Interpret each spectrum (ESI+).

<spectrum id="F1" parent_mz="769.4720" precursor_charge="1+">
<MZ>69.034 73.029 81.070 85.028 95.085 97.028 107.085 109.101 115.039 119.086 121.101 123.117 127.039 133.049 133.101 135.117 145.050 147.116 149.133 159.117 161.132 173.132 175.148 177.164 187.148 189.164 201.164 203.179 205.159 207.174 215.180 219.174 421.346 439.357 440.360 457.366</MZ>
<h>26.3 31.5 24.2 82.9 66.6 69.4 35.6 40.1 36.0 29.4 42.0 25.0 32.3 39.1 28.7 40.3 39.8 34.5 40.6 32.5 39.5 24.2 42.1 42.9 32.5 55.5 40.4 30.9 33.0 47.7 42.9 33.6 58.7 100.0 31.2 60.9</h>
<ion>"" "C3H5O2+" "" "C4H5O2+" "C7H11+" "C5H5O2+" "C8H11+" "C8H13+" "C5H7O3+" "C9H11+" "C9H13+" "C9H15+" "C6H7O3+" "C5H9O4+" "C10H13+" "C10H15+" "C6H9O4+" "C11H15+" "C11H17+" "C12H15+" "C12H17+" "C13H17+" "C13H19+" "C13H21+" "C14H19+" "C14H21+" "C15H21+" "C15H23+" "" "C14H23O+" "C16H23+" "C15H23O+" "" "C30H47O2+" "" "C30H49O3+"</ion>
</spectrum>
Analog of Cauloside C (CC1(C)CCC2(C(=O)O)CCC3(C)C(=CCC4C5(C)CCC(OC6OCC(O)C(O)C6OC6OC(CO)C(O)C(O)C6O)C(C)(CO)C5CCC43C)C2C1); mass difference +2.0157, +H2. That gives C41H68O13 ([M+H]+). The formula is firmer than the structure. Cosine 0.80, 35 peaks. RT = 4.1 min

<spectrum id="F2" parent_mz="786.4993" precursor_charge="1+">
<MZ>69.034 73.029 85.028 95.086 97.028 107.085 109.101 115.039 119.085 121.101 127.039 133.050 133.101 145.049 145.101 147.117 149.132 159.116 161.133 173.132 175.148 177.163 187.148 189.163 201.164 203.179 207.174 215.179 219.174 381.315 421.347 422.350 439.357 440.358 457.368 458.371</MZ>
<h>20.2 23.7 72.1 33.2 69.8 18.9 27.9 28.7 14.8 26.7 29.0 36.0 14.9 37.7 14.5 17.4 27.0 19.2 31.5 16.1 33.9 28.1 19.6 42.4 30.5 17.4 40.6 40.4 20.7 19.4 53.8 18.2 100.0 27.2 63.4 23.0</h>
<ion>"C4H5O+" "C3H5O2+" "C4H5O2+" "C7H11+" "C5H5O2+" "C8H11+" "C8H13+" "C5H7O3+" "C9H11+" "C9H13+" "C6H7O3+" "C5H9O4+" "C10H13+" "C6H9O4+" "C11H13+" "C11H15+" "C11H17+" "C12H15+" "C12H17+" "C13H17+" "C13H19+" "C13H21+" "C14H19+" "C14H21+" "C15H21+" "C15H23+" "C14H23O+" "C16H23+" "C15H23O+" "C27H41O+" "C30H45O+" "" "C30H47O2+" "" "C30H49O3+" ""</ion>
</spectrum>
Likely formula C41H68O13 ([M+NH4]+, ion C41H72NO13+). Class: Prenol lipids. Estimated probability 0.98. RT = 4.2 min

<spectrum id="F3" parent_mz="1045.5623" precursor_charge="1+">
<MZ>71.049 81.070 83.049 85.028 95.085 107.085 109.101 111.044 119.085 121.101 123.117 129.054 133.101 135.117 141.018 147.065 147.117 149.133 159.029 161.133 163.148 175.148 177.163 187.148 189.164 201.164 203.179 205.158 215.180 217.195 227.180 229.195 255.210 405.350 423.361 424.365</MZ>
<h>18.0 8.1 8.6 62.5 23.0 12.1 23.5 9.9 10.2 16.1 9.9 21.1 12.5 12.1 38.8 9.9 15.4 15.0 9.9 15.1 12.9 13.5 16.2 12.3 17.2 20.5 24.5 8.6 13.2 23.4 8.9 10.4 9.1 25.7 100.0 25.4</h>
<ion>"C4H7O+" "C6H9+" "C5H7O+" "C4H5O2+" "C7H11+" "C8H11+" "C8H13+" "C6H7O2+" "C9H11+" "C9H13+" "C9H15+" "C6H9O3+" "C10H13+" "C10H15+" "C6H5O4+" "C6H11O4+" "C11H15+" "C11H17+" "C6H7O5+" "C12H17+" "C12H19+" "C13H19+" "C13H21+" "C14H19+" "C14H21+" "C15H21+" "C15H23+" "C14H21O+" "C16H23+" "C16H25+" "C17H23+" "C17H25+" "C19H27+" "C30H45+" "C30H47O+" ""</ion>
</spectrum>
Ion formula C52H85O21+; adduct and structure open. Estimated probability 1.00. RT = 4.3 min

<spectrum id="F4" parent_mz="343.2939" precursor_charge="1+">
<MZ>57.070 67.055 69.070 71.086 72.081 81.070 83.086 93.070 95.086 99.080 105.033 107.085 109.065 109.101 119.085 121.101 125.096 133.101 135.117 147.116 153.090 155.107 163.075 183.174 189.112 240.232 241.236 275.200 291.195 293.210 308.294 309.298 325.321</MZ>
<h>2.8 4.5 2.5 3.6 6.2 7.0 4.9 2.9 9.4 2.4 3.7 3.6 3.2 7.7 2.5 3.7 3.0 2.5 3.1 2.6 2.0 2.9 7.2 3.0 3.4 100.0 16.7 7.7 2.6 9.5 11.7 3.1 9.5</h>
<ion>"" "C5H7+" "" "" "C4H10N+" "C6H9+" "C6H11+" "" "C7H11+" "" "" "" "" "C8H13+" "" "" "" "" "" "" "" "" "C10H11O2+ (C9H28N2O lost)" "" "" "C15H30NO+ (C4H9NO2 lost)" "" "" "" "" "" "" ""</ion>
</spectrum>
Ion formula C19H39N2O3+; adduct and structure open. Class: Carboxylic acids and derivatives. Estimated probability 0.99. RT = 4.3 min

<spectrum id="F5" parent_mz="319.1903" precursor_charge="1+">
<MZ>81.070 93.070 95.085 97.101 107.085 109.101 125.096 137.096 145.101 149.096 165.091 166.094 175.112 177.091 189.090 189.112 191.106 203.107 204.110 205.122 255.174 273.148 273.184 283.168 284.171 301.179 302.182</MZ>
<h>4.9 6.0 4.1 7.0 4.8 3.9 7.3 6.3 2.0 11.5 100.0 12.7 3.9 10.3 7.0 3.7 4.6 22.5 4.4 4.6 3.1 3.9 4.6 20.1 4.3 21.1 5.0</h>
<ion>"C6H9+" "C7H9+" "C7H11+" "C7H13+" "C8H11+" "" "C8H13O+ (C11H14O3 lost)" "C9H13O+ (C10H14O3 lost)" "" "C10H13O+ (C9H14O3 lost)" "C10H13O2+ (C9H14O2 lost)" "" "" "C11H13O2+ (C8H14O2 lost)" "C12H13O2+ (C7H14O2 lost)" "" "C12H15O2+ (C7H12O2 lost)" "C13H15O2+ (C6H12O2 lost)" "" "C13H17O2+ (C6H10O2 lost)" "" "" "C18H25O2+ (CH2O2 lost)" "C19H23O2+ (2 H2O lost)" "" "C19H25O3+ (H2O lost)" ""</ion>
</spectrum>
Ion formula C19H27O4+; adduct and structure open. Estimated probability 1.00. RT = 4.3 min

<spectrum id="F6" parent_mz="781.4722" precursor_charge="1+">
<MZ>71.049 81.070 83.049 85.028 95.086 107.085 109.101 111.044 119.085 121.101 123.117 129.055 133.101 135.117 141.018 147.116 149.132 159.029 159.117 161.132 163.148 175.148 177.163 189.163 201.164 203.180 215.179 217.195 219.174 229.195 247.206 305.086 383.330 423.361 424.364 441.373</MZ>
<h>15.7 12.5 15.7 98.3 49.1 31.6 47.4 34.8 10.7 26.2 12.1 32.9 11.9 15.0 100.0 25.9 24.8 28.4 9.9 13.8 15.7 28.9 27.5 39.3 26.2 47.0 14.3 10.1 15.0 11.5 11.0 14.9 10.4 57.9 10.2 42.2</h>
<ion>"C4H7O+" "C6H9+" "C5H7O+" "C4H5O2+" "C7H11+" "C8H11+" "C8H13+" "C6H7O2+" "C9H11+" "C9H13+" "C9H15+" "C6H9O3+" "C10H13+" "C10H15+" "C6H5O4+" "C11H15+" "C11H17+" "C6H7O5+" "C12H15+" "C12H17+" "C12H19+" "C13H19+" "C13H21+" "C14H21+" "C15H21+" "C15H23+" "C16H23+" "C16H25+" "C15H23O+" "C17H25+" "C17H27O+" "C12H17O9+" "C27H43O+" "C30H47O+" "" "C30H49O2+"</ion>
</spectrum>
Likely formula C42H68O13 ([M+H]+, ion C42H69O13+). Estimated probability 0.91. RT = 4.3 min

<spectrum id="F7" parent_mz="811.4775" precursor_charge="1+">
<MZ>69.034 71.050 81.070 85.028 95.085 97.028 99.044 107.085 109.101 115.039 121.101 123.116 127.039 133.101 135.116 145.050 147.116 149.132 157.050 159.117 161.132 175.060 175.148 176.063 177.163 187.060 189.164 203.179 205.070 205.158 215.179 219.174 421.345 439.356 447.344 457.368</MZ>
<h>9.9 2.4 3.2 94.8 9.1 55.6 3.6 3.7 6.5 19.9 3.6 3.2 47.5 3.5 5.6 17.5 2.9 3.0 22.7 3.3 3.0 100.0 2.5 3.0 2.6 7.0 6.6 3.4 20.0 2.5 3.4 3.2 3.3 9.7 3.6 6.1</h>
<ion>"C4H5O+" "" "" "C4H5O2+" "C7H11+" "C5H5O2+" "" "" "C8H13+" "C5H7O3+" "" "" "C6H7O3+" "" "C10H15+" "C6H9O4+" "" "" "C7H9O4+" "" "" "C7H11O5+" "" "" "" "C8H11O5+" "C14H21+" "" "C8H13O6+" "" "" "" "" "C30H47O2+" "" "C30H49O3+"</ion>
</spectrum>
Likely formula C43H70O14 ([M+H]+, ion C43H71O14+). Class: Prenol lipids. Estimated probability 0.94. RT = 4.3 min

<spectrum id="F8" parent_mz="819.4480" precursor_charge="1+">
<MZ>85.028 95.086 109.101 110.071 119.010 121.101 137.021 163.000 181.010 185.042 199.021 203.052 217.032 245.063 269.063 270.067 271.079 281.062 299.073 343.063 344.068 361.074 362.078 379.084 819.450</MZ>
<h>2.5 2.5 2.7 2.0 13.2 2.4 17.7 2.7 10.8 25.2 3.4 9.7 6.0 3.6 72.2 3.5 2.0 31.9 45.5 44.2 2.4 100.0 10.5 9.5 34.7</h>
<ion>"" "" "" "" "C5H4NaO2+" "" "C5H6NaO3+" "" "C6H6NaO5+" "C6H10NaO5+" "" "C6H12NaO6+" "C6H10NaO7+" "" "C10H14NaO7+" "" "" "C11H14NaO7+" "C11H16NaO8+" "C12H16NaO10+" "" "" "" "C12H20NaO12+" "C42H68NaO14+ (precursor)"</ion>
</spectrum>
Likely formula C42H68O14 ([M+Na]+, ion C42H68NaO14+). Class: Prenol lipids. Estimated probability 0.99. RT = 4.4 min.
Ranked candidates for C42H68O14 [M+Na]+: Soyasaponin III, CC1(C)CC(O)C2(C)CCC3(C)C(=CCC4C5(C)CCC(OC6OC(C(=O)O)C(O)C(O)C6OC6OC(CO)C(O)C(O)C6O)C(C)(CO)C5CCC43C)C2C1, p=47% | CC1(C)CCC2(CO)C(O)CC3(C)C(=CCC4C5(C)CCC(OC6OC(C(=O)O)C(O)C(O)C6OC6OC(CO)C(O)C(O)C6O)C(C)(C)C5CCC43C)C2C1, p=5% | CC1(C)CCC2(C(=O)O)CCC3(C)C(CCC4C5(C)CCCC(C)(OC6OC(C(=O)O)C(O)C(O)C6OC6OC(CO)C(O)C(O)C6O)C5CCC43C)C2(C)C1, p=4% | other, p=44%

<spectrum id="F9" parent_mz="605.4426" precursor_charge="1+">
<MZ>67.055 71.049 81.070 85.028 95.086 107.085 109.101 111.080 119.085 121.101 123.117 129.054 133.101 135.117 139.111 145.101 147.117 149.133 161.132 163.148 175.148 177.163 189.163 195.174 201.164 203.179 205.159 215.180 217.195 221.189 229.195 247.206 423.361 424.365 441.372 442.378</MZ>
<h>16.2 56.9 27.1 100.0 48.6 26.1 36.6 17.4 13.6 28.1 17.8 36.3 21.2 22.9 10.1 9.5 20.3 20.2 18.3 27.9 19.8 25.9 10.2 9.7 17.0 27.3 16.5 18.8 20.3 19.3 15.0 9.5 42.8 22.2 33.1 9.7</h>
<ion>"C5H7+" "C4H7O+" "C6H9+" "C4H5O2+" "C7H11+" "C8H11+" "C8H13+" "C7H11O+" "C9H11+" "C9H13+" "C9H15+" "C6H9O3+" "C10H13+" "C10H15+" "C9H15O+" "C11H13+" "C11H15+" "C11H17+" "C12H17+" "C12H19+" "C13H19+" "C13H21+" "C14H21+" "C13H23O+" "C15H21+" "C15H23+" "C14H21O+" "C16H23+" "C16H25+" "C15H25O+" "C17H25+" "C17H27O+" "C30H47O+ (C6H14O6 lost)" "" "C30H49O2+ (C6H12O5 lost)" ""</ion>
</spectrum>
Ion formula C36H61O7+; adduct and structure open. Estimated probability 0.99. RT = 4.4 min

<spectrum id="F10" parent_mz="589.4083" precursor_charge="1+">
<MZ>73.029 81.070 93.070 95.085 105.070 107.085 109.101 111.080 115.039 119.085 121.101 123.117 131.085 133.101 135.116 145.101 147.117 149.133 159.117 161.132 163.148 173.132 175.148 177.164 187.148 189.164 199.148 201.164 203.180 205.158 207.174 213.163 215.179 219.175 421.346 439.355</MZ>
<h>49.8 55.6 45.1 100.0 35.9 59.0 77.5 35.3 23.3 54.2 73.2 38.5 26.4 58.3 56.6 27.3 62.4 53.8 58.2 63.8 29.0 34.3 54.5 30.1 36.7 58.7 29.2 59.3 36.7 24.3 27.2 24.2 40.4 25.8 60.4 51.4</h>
<ion>"C3H5O2+" "C6H9+" "C7H9+" "C7H11+" "C8H9+" "C8H11+" "C8H13+" "C7H11O+" "C5H7O3+" "C9H11+" "C9H13+" "C9H15+" "C10H11+" "C10H13+" "C10H15+" "C11H13+" "C11H15+" "C11H17+" "C12H15+" "C12H17+" "C12H19+" "C13H17+" "C13H19+" "C13H21+" "C14H19+" "C14H21+" "C15H19+" "C15H21+" "C15H23+" "C14H21O+" "C14H23O+" "C16H21+" "C16H23+" "C15H23O+" "C30H45O+ (C5H12O6 lost)" "C30H47O2+ (C5H10O5 lost)"</ion>
</spectrum>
Ion formula C35H57O7+; adduct and structure open. Class: Prenol lipids. Estimated probability 1.00. RT = 4.5 min

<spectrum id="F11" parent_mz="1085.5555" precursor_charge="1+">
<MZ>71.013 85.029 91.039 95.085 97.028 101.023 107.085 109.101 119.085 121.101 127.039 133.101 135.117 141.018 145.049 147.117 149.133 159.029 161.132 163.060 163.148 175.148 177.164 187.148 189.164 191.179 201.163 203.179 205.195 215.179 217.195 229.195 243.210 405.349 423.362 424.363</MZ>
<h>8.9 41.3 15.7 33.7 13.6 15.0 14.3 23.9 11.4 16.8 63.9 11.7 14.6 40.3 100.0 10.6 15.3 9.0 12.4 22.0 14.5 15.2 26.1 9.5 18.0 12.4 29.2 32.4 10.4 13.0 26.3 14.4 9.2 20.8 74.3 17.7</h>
<ion>"C3H3O2+" "C4H5O2+" "C3H7O3+" "C7H11+" "C5H5O2+" "C4H5O3+" "C8H11+" "C8H13+" "C9H11+" "C9H13+" "C6H7O3+" "C10H13+" "C10H15+" "C6H5O4+" "C6H9O4+" "C11H15+" "C11H17+" "C6H7O5+" "C12H17+" "C6H11O5+" "C12H19+" "C13H19+" "C13H21+" "C14H19+" "C14H21+" "C14H23+" "C15H21+" "C15H23+" "C15H25+" "C16H23+" "C16H25+" "C17H25+" "C18H27+" "C30H45+" "C30H47O+" ""</ion>
</spectrum>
Ion formula C54H85O22+; adduct and structure open. Estimated probability 0.98. RT = 4.5 min

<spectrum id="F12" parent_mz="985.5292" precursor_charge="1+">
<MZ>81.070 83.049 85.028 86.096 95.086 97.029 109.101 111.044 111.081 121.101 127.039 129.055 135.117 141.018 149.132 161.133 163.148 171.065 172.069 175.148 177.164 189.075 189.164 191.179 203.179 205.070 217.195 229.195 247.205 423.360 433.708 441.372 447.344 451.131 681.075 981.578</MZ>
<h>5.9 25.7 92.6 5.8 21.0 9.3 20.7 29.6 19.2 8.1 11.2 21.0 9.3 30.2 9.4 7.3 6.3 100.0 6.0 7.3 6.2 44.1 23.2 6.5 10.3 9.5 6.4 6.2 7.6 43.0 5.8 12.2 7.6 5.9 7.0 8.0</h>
<ion>"C6H9+" "C5H7O+" "C4H5O2+" "" "C7H11+" "C5H5O2+" "C8H13+" "C6H7O2+" "C7H11O+" "C9H13+" "C6H7O3+" "C6H9O3+" "C10H15+" "C6H5O4+" "C11H17+" "C12H17+" "C12H19+" "C8H11O4+" "" "C13H19+" "C13H21+" "C8H13O5+" "C14H21+" "C14H23+" "C15H23+" "C8H13O6+" "C16H25+" "C17H25+" "C17H27O+" "C30H47O+" "" "C30H49O2+" "C28H47O4+" "" "" ""</ion>
</spectrum>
Likely formula C50H80O19 ([M+H]+, ion C50H81O19+). Estimated probability 0.93. RT = 4.6 min

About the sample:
Organism: Mus musculus
Mass spectrometer: Q Exactive
Study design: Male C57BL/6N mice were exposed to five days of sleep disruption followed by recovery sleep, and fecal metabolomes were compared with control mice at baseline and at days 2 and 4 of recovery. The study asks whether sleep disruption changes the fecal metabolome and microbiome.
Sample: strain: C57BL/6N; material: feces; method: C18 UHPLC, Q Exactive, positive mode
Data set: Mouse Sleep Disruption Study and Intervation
Keywords: Sleep Disruption
MassIVE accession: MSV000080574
